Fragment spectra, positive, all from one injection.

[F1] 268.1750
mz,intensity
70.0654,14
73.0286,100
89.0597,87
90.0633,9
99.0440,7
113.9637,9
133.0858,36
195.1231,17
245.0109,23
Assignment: Main product ions: 133.0858 C6H13O3+, 89.0597 C4H9O2+, 73.0286 C3H5O2+. C11H26NO6+; most likely C11H22O6 as [M+NH4]+. No structure assigned. Retention 1.3 min.
Possible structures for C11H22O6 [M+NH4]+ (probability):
- 0.10 CCOCCOCCOCCOCCOC=O (in silico)
- 0.09 3-[2-[2-[2-(2-hydroxyethoxy)ethoxy]ethoxy]ethoxy]propanal, O=CCCOCCOCCOCCOCCO
- 0.04 2-[2-[2-[2-(oxiran-2-ylmethoxy)ethoxy]ethoxy]ethoxy]ethanol, OCCOCCOCCOCCOCC1CO1
- 0.77 something else

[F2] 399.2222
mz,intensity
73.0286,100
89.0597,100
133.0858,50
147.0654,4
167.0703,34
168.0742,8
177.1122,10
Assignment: Main product ions: 89.0597 C4H9O2+, 73.0286 C3H5O2+. C17H35O10+; most likely C17H34O10 as [M+H]+. No structure assigned. Retention 1.3 min.
Possible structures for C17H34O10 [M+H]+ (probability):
- 0.17 O=COCCOCCOCCOCCOCCOCCOCCOCCO (in silico)
- 0.15 O=C(O)CCOCCOCCOCCOCCOCCOCCOCCO
- 0.68 something else

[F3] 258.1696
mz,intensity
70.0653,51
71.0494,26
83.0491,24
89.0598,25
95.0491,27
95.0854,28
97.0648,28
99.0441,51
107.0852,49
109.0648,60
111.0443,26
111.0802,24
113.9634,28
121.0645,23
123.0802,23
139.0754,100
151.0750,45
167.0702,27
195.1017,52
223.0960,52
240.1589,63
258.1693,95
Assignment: Peaks explained: 240.1589 C13H22NO3+, 195.1017 C11H15O3+, 139.0754 C8H11O2+, 109.0648 C7H9O+, 107.0852 C8H11+, 99.0441 C5H7O2+. Tentative composition C13H24NO4+. Retention 1.3 min.

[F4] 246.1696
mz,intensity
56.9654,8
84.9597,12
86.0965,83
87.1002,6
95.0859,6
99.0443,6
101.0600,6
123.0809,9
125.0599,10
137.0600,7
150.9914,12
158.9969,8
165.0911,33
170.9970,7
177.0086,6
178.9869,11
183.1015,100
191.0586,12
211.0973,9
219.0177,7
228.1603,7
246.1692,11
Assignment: Main product ions: 228.1603 C12H22NO3+, 183.1015 C10H15O3+, 165.0911 C10H13O2+, 125.0599 C7H9O2+, 123.0809 C8H11O+, 86.0965 C5H12N+. Ion formula C12H24NO4+; adduct and structure open. Likely class: Carboxylic acids and derivatives. Retention 1.4 min.

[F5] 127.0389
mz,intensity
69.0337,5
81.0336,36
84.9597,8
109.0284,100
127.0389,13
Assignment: Main product ions: 109.0284 C6H5O2+, 81.0336 C5H5O+. Ion formula C6H7O3+; adduct and structure open. Retention 1.4 min.

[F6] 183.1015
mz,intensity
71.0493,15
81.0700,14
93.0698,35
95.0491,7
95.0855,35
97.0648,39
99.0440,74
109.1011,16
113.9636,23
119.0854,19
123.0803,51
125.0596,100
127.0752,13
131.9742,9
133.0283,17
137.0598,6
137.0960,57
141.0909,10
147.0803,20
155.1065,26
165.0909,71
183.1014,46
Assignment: Main product ions: 125.0596 C7H9O2+, 99.0440 C5H7O2+. Ion formula C10H15O3+; adduct and structure open. Retention 1.4 min.

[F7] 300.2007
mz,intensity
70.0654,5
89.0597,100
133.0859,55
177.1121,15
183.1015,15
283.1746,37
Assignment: Main product ions: 283.1746 C12H27O7+, 183.1015 C10H15O3+, 133.0859 C6H13O3+, 89.0597 C4H9O2+. C12H26O7, seen as [M+NH4]+; assigned to Hexaethylene glycol, OCCOCCOCCOCCOCCOCCO. Likely class: Organooxygen compounds. Retention 1.4 min.
Possible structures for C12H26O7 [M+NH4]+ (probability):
- 0.93 Hexaethylene glycol, OCCOCCOCCOCCOCCOCCO
- 0.07 something else

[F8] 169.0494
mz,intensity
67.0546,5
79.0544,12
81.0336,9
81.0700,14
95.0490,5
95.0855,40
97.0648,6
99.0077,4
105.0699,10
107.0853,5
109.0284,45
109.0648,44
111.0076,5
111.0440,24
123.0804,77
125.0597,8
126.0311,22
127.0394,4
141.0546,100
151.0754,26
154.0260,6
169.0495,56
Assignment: Fragments: 141.0546 C7H9O3+, 111.0440 C6H7O2+, 109.0284 C6H5O2+, 81.0700 C6H9+, 81.0336 C5H5O+, 79.0544 C6H7+. C8H9O4+; most likely C8H8O4 as [M+H]+. No structure assigned. Retention 1.4 min.
Possible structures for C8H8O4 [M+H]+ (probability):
- 0.18 2,6-Dimethoxyquinone, COC1=CC(=O)C=C(OC)C1=O
- 0.14 2,5-Dimethoxy-1,4-benzoquinone, COC1=CC(=O)C(OC)=CC1=O
- 0.05 4,5-dimethoxycyclohexa-3,5-diene-1,2-dione, COC1=CC(=O)C(=O)C=C1OC
- 0.04 3,5-dimethoxycyclohexa-3,5-diene-1,2-dione, COC1=CC(=O)C(=O)C(OC)=C1
- 0.59 something else

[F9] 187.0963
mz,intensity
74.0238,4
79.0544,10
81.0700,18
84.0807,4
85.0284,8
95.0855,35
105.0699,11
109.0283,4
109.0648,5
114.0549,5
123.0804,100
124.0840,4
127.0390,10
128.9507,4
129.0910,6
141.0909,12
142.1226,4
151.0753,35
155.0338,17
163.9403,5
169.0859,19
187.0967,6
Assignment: Fragment formulas: 151.0753 C9H11O2+, 123.0804 C8H11O+, 95.0855 C7H11+. Ion formula C9H15O4+; adduct and structure open. Retention 1.4 min.

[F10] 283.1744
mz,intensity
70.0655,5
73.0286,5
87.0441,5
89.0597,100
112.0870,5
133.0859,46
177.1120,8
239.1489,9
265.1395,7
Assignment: Main product ions: 133.0859 C6H13O3+, 89.0597 C4H9O2+. C12H26O7, seen as [M+H]+. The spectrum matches Hexaethylene glycol, OCCOCCOCCOCCOCCOCCO (MSI level 2). Stereochemistry is not determined. Belongs to Organic oxygen compounds > Organooxygen compounds. May be an in-source fragment of F7. Retention 1.4 min.

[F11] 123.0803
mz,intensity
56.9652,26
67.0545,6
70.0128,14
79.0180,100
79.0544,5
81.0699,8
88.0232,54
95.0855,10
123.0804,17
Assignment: Fragments: 95.0855 C7H11+, 79.0180 C5H3O+. C8H11O+; most likely C8H10O as [M+H]+. No structure assigned. Retention 1.4 min.

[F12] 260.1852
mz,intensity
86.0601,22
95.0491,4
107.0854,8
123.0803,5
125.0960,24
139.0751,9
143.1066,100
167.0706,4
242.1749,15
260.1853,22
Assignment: Assigned ions: 143.1066 C8H15O2+, 125.0960 C8H13O+. Ion formula C13H26NO4+; adduct and structure open. Retention 1.5 min.

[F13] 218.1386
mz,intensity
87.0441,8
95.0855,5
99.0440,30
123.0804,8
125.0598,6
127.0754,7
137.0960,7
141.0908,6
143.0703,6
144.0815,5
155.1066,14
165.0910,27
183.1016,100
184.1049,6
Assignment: Assigned ions: 183.1016 C10H15O3+, 99.0440 C5H7O2+. Ion formula C10H20NO4+; adduct and structure open. Retention 1.5 min.

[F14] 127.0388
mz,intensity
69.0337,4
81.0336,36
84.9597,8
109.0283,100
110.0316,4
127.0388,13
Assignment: Fragment formulas: 109.0283 C6H5O2+, 81.0336 C5H5O+, 69.0337 C4H5O+. Ion formula C6H7O3+; adduct and structure open. Retention 1.6 min.

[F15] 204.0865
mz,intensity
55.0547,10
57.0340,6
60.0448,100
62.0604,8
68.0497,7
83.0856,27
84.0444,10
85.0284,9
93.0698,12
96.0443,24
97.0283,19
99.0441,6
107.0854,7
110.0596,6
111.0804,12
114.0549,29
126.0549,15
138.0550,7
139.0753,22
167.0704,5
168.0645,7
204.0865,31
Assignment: Main product ions: 114.0549 C5H8NO2+, 60.0448 C2H6NO+. Ion formula C8H14NO5+; adduct and structure open. Retention 1.6 min.

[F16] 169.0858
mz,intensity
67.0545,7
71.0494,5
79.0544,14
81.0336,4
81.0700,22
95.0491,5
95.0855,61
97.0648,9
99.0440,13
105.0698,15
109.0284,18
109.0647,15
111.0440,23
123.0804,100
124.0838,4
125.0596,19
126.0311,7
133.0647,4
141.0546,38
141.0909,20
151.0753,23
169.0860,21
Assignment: Main product ions: 151.0753 C9H11O2+, 141.0546 C7H9O3+, 123.0804 C8H11O+, 111.0440 C6H7O2+, 95.0855 C7H11+, 81.0700 C6H9+. Ion formula C9H13O3+; adduct and structure open. Retention 1.6 min.

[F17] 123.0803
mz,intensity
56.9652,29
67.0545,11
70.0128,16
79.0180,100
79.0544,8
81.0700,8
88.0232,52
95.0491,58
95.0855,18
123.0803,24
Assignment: Fragment formulas: 95.0855 C7H11+, 95.0491 C6H7O+, 79.0180 C5H3O+. C8H11O+; most likely C8H10O as [M+H]+. No structure assigned. Retention 1.6 min.

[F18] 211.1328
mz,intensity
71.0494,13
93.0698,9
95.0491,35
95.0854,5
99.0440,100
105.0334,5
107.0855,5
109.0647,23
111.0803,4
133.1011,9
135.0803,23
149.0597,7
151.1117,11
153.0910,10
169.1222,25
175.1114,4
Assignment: Peaks explained: 99.0440 C5H7O2+, 95.0491 C6H7O+. Ion formula C12H19O3+; adduct and structure open. Retention 1.6 min.

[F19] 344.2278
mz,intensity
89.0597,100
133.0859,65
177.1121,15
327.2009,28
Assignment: Fragment formulas: 327.2009 C14H31O8+, 177.1121 C8H17O4+, 133.0859 C6H13O3+, 89.0597 C4H9O2+. C14H30O8, seen as [M+NH4]+; assigned to heptaethylene glycol, OCCOCCOCCOCCOCCOCCOCCO. Likely class: Organooxygen compounds. Retention 1.7 min.
Possible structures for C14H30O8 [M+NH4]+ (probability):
- 0.96 heptaethylene glycol, OCCOCCOCCOCCOCCOCCOCCO
- 0.04 something else

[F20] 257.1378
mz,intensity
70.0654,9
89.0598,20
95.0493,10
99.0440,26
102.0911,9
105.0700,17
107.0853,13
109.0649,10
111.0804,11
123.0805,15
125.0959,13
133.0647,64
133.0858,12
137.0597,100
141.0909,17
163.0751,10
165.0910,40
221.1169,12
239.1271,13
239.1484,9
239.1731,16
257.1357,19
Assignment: Peaks explained: 165.0910 C10H13O2+, 137.0597 C8H9O2+, 133.0647 C9H9O+, 99.0440 C5H7O2+. C13H21O5+; most likely C13H20O5 as [M+H]+. No structure assigned. Retention 1.7 min.

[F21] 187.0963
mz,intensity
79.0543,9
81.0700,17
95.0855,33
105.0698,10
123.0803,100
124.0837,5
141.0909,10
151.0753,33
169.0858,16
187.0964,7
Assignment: Peaks explained: 123.0803 C8H11O+, 95.0855 C7H11+. Ion formula C9H15O4+; adduct and structure open. Retention 1.7 min.

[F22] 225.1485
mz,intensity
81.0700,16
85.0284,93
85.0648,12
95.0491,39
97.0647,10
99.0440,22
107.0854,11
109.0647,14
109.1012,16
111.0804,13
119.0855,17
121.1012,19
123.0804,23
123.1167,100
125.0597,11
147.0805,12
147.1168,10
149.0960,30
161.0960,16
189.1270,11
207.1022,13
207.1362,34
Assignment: Main product ions: 149.0960 C10H13O+, 123.1167 C9H15+, 123.0804 C8H11O+, 99.0440 C5H7O2+, 95.0491 C6H7O+, 85.0284 C4H5O2+. Ion formula C13H21O3+; adduct and structure open. Retention 1.7 min.

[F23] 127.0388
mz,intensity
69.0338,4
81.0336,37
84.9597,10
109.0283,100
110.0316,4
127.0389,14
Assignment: Peaks explained: 109.0283 C6H5O2+, 81.0336 C5H5O+, 69.0338 C4H5O+. Ion formula C6H7O3+; adduct and structure open. Retention 1.7 min.

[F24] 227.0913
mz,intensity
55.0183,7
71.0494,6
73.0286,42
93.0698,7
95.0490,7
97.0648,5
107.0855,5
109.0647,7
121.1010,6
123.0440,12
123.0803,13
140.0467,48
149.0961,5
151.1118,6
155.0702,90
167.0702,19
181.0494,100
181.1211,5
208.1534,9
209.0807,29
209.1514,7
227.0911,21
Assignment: Assigned ions: 181.0494 C9H9O4+, 155.0702 C8H11O3+, 73.0286 C3H5O2+. C11H15O5+; most likely C11H14O5 as [M+H]+. No structure assigned. Likely class: Organooxygen compounds. Retention 1.8 min.
Possible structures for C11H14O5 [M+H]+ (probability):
- 0.44 COc1cc(C(=O)CCO)cc(OC)c1O
- 0.03 COc1cc(C(=O)CCO)cc(CO)c1O
- 0.53 something else

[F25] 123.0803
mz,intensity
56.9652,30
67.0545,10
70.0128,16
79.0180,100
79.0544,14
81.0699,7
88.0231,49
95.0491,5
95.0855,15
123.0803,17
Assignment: Assigned ions: 95.0855 C7H11+, 79.0180 C5H3O+. C8H11O+; most likely C8H10O as [M+H]+. No structure assigned. Retention 1.8 min.

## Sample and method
Source given for the study: environmental samples
Acquired on: Q Exactive
Preparation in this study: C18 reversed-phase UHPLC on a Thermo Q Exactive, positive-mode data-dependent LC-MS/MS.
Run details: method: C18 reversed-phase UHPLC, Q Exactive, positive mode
Dataset: EMP 500 Metabolomics
MassIVE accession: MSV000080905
